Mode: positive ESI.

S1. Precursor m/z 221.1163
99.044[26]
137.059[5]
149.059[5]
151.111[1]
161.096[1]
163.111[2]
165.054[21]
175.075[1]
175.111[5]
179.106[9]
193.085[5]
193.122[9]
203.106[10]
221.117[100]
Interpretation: Ion formula C13H17O3+; adduct and structure open. Observed at 366 s.
Annotated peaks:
- 99.044 = C5H7O2+ loss of C8H10O
- 137.059 = C8H9O2+ loss of C5H8O
- 149.059 = C9H9O2+ loss of C4H8O
- 151.111 = C10H15O+ loss of C3H2O2
- 161.096 = C11H13O+ loss of C2H4O2
- 163.111 = C11H15O+ loss of C2H2O2
- 165.054 = C9H9O3+ loss of C4H8
- 175.075 = C11H11O2+ loss of C2H6O
- 175.111 = C12H15O+ loss of CH2O2
- 179.106 = C11H15O2+ loss of C2H2O
- 193.085 = C11H13O3+ loss of C2H4
- 193.122 = C12H17O2+ loss of CO
- 203.106 = C13H15O2+ loss of H2O
- 221.117 = C13H17O3+ (precursor)

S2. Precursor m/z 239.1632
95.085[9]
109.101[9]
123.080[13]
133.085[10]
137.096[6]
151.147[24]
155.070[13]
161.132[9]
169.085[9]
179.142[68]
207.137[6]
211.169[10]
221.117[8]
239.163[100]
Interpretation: Ion formula C14H23O3+; adduct and structure open. Observed at 173 s.
Annotated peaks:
- 95.085 = C7H11+ loss of C7H12O3
- 109.101 = C8H13+ loss of C6H10O3
- 123.080 = C8H11O+ loss of C6H12O2
- 137.096 = C9H13O+ loss of C5H10O2
- 151.147 = C11H19+ loss of C3H4O3
- 155.070 = C8H11O3+ loss of C6H12
- 161.132 = C12H17+ loss of C2H6O3
- 169.085 = C9H13O3+ loss of C5H10
- 179.142 = C12H19O+ loss of C2H4O2
- 207.137 = C13H19O2+ loss of CH4O
- 211.169 = C13H23O2+ loss of CO
- 239.163 = C14H23O3+ (precursor)

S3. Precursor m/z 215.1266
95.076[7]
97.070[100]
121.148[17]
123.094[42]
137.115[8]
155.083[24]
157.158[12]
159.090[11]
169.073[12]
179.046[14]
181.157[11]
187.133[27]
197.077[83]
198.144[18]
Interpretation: No annotation. Observed at 218 s.

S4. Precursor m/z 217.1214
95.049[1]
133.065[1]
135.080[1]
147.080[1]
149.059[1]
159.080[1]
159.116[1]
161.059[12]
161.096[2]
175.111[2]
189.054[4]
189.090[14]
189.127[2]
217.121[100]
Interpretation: Ion formula C14H17O2+; adduct and structure open. Observed at 384 s.
Annotated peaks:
- 95.049 = C6H7O+ loss of C8H10O
- 133.065 = C9H9O+ loss of C5H8O
- 135.080 = C9H11O+ loss of C5H6O
- 147.080 = C10H11O+ loss of C4H6O
- 149.059 = C9H9O2+ loss of C5H8
- 159.080 = C11H11O+ loss of C3H6O
- 159.116 = C12H15+ loss of C2H2O2
- 161.059 = C10H9O2+ loss of C4H8
- 161.096 = C11H13O+ loss of C3H4O
- 175.111 = C12H15O+ loss of C2H2O
- 189.090 = C12H13O2+ loss of C2H4
- 189.127 = C13H17O+ loss of CO
- 217.121 = C14H17O2+ (precursor)

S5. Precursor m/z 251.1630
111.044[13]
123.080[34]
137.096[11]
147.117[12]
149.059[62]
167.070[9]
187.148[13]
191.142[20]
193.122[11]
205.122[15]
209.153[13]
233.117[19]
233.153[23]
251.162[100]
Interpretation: Ion formula C15H23O3+; adduct and structure open. Observed at 362 s.
Annotated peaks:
- 111.044 = C6H7O2+ loss of C9H16O
- 123.080 = C8H11O+ loss of C7H12O2
- 137.096 = C9H13O+ loss of C6H10O2
- 147.117 = C11H15+ loss of C4H8O3
- 149.059 = C9H9O2+ loss of C6H14O
- 167.070 = C9H11O3+ loss of C6H12
- 187.148 = C14H19+ loss of CH2O2 + H2O
- 191.142 = C13H19O+ loss of C2H4O2
- 193.122 = C12H17O2+ loss of C3H6O
- 205.122 = C13H17O2+ loss of C2H6O
- 209.153 = C13H21O2+ loss of C2H2O
- 233.153 = C15H21O2+ loss of H2O
- 251.162 = C15H23O3+ (precursor)

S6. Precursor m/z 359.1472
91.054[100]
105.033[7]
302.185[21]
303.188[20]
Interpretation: Ion formula C20H23O6+; adduct and structure open. Observed at 210 s.
Ranked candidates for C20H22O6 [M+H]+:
- 0.26 OCC1OC(c2ccccc2)OC2C(CO)OC(c3ccccc3)OC12
- 0.74 not listed
Annotated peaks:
- 91.054 = C7H7+
- 105.033 = C7H5O+

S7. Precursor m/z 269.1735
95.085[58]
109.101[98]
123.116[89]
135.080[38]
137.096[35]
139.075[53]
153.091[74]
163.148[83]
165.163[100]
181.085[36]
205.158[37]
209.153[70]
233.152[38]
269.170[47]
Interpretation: Ion formula C15H25O4+; adduct and structure open. Observed at 309 s.
Annotated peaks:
- 95.085 = C7H11+ loss of C8H14O4
- 109.101 = C8H13+ loss of C7H12O4
- 123.116 = C9H15+ loss of C6H10O4
- 135.080 = C9H11O+ loss of C6H14O3
- 137.096 = C9H13O+ loss of C6H12O3
- 139.075 = C8H11O2+ loss of C7H14O2
- 153.091 = C9H13O2+ loss of C6H12O2
- 163.148 = C12H19+ loss of C3H6O4
- 165.163 = C12H21+ loss of C3H4O4
- 181.085 = C10H13O3+ loss of C5H12O
- 205.158 = C14H21O+ loss of CH2O2 + H2O
- 209.153 = C13H21O2+ loss of C2H4O2
- 233.152 = C15H21O2+ loss of 2 H2O

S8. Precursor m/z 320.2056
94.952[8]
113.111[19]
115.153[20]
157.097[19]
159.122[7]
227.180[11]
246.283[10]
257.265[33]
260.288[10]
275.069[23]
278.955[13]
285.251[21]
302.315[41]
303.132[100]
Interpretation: No annotation. Observed at 98 s.

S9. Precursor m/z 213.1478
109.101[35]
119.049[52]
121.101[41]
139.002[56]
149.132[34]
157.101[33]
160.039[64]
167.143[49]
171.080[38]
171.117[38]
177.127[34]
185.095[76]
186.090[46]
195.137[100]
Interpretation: Ion formula C12H21O3+; adduct and structure open. Observed at 377 s.
Annotated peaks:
- 109.101 = C8H13+ loss of C4H8O3
- 121.101 = C9H13+ loss of C3H8O3
- 149.132 = C11H17+ loss of CH2O2 + H2O
- 167.143 = C11H19O+ loss of CH2O2
- 177.127 = C12H17O+ loss of 2 H2O
- 195.137 = C12H19O2+ loss of H2O

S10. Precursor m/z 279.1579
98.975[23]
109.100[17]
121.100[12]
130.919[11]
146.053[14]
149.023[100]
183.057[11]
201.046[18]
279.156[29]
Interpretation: Likely formula C16H22O4 ([M+H]+, ion C16H23O4+). Class: Benzene and substituted derivatives. Observed at 16 s.
Ranked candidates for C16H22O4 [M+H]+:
- 0.28 Dibutyl phthalate, CCCCOC(=O)c1ccccc1C(=O)OCCCC
- 0.07 Octyl hydrogen phthalate, CCCCCCCCOC(=O)c1ccccc1C(=O)O
- 0.06 Diisobutyl phthalate, CC(C)COC(=O)c1ccccc1C(=O)OCC(C)C
- 0.04 MEHP, CCCCC(CC)COC(=O)c1ccccc1C(=O)O
- 0.55 not listed
Annotated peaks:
- 109.100 = C8H13+ loss of C8H10O4
- 121.100 = C9H13+ loss of C7H10O4
- 149.023 = C8H5O3+ loss of C8H18O
- 279.156 = C16H23O4+ (precursor)

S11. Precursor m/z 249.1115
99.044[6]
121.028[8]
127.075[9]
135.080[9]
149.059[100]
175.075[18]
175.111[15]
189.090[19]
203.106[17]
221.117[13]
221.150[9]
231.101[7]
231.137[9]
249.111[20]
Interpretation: Ion formula C14H17O4+; adduct and structure open. Observed at 384 s.
Annotated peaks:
- 99.044 = C5H7O2+ loss of C9H10O2
- 121.028 = C7H5O2+ loss of C7H12O2
- 127.075 = C7H11O2+ loss of C7H6O2
- 135.080 = C9H11O+ loss of C5H6O3
- 149.059 = C9H9O2+ loss of C5H8O2
- 175.075 = C11H11O2+ loss of C3H6O2
- 175.111 = C12H15O+ loss of C2H2O3
- 189.090 = C12H13O2+ loss of C2H4O2
- 203.106 = C13H15O2+ loss of CH2O2
- 221.117 = C13H17O3+ loss of CO
- 231.101 = C14H15O3+ loss of H2O
- 249.111 = C14H17O4+ (precursor)

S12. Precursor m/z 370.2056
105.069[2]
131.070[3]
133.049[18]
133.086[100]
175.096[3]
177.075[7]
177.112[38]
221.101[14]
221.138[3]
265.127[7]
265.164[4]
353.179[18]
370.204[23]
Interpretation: Best formula C15H28O9 as [M+NH4]+; not identified further. Observed at 291 s.
Annotated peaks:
- 133.049 = C5H9O4+
- 133.086 = C6H13O3+
- 177.075 = C7H13O5+ loss of C8H19NO4
- 177.112 = C8H17O4+ loss of C7H15NO5
- 221.101 = C9H17O6+ loss of C6H15NO3
- 265.127 = C11H21O7+ loss of C4H11NO2
- 265.164 = C12H25O6+ loss of C3H7NO3
- 353.179 = C15H29O9+ loss of NH3
- 370.204 = C15H32NO9+ (precursor)

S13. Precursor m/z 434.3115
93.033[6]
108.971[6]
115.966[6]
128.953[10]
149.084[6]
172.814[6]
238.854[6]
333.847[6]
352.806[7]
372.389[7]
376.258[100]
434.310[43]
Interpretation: Unknown. Observed at 245 s.

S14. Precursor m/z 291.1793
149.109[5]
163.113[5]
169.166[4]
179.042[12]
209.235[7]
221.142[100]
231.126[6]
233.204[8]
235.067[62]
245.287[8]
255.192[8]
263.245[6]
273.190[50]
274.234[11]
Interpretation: Unknown. Observed at 339 s.

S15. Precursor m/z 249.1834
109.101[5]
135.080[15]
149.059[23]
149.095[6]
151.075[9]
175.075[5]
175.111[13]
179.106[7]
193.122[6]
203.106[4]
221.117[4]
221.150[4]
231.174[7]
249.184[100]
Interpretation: Ion formula C16H25O2+; adduct and structure open. Observed at 218 s.
Annotated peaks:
- 109.101 = C8H13+ loss of C8H12O2
- 135.080 = C9H11O+ loss of C7H14O
- 149.059 = C9H9O2+ loss of C7H16
- 149.095 = C10H13O+ loss of C6H12O
- 151.075 = C9H11O2+ loss of C7H14
- 175.111 = C12H15O+ loss of C4H10O
- 179.106 = C11H15O2+ loss of C5H10
- 193.122 = C12H17O2+ loss of C4H8
- 231.174 = C16H23O+ loss of H2O
- 249.184 = C16H25O2+ (precursor)

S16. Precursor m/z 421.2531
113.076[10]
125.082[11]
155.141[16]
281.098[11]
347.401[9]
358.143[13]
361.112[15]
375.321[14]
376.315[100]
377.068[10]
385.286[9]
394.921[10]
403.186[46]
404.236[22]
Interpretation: No confident match or formula. Observed at 87 s.

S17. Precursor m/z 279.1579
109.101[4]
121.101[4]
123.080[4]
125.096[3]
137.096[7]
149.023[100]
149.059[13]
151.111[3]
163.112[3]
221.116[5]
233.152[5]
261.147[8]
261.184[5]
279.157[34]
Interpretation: Ion formula C16H23O4+; adduct and structure open. Class: Benzene and substituted derivatives. Observed at 346 s.
Annotated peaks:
- 109.101 = C8H13+ loss of C8H10O4
- 123.080 = C8H11O+ loss of C8H12O3
- 137.096 = C9H13O+ loss of C7H10O3
- 149.023 = C8H5O3+ loss of C8H18O
- 149.059 = C9H9O2+ loss of C7H14O2
- 221.116 = C13H17O3+ loss of C3H6O
- 233.152 = C15H21O2+ loss of CH2O2
- 261.147 = C16H21O3+ loss of H2O
- 279.157 = C16H23O4+ (precursor)

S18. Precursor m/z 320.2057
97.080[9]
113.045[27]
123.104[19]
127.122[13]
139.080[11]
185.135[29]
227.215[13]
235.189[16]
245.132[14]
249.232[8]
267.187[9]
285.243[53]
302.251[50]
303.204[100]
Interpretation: Unknown. Observed at 296 s.

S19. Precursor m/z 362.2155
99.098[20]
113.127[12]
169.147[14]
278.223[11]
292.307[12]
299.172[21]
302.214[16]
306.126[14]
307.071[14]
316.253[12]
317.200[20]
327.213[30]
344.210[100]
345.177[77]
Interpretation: Unknown. Observed at 363 s.

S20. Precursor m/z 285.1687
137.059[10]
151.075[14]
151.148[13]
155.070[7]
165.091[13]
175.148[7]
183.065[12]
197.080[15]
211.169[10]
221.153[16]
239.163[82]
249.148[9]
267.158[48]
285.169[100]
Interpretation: Ion formula C15H25O5+; adduct and structure open. Observed at 169 s.
Annotated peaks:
- 137.059 = C8H9O2+ loss of C7H16O3
- 151.075 = C9H11O2+ loss of C6H14O3
- 151.148 = C11H19+ loss of C4H6O5
- 155.070 = C8H11O3+ loss of C7H14O2
- 165.091 = C10H13O2+ loss of C5H12O3
- 175.148 = C13H19+ loss of C2H6O5
- 183.065 = C9H11O4+ loss of C6H14O
- 197.080 = C10H13O4+ loss of C5H12O
- 211.169 = C13H23O2+ loss of C2H2O3
- 221.153 = C14H21O2+ loss of CH2O2 + H2O
- 239.163 = C14H23O3+ loss of CH2O2
- 249.148 = C15H21O3+ loss of 2 H2O
- 267.158 = C15H23O4+ loss of H2O
- 285.169 = C15H25O5+ (precursor)

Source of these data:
Species: Homo sapiens
Instrument: LTQ Orbitrap Velos
Sample metadata: material: primary human microvascular endothelial cells; extract: MPLEx chloroform phase (lipids); method: lipidomics, positive mode, HSS T3 column, LTQ Orbitrap Velos; time: 24 h; treatment: icMERS-CoV infection
Project: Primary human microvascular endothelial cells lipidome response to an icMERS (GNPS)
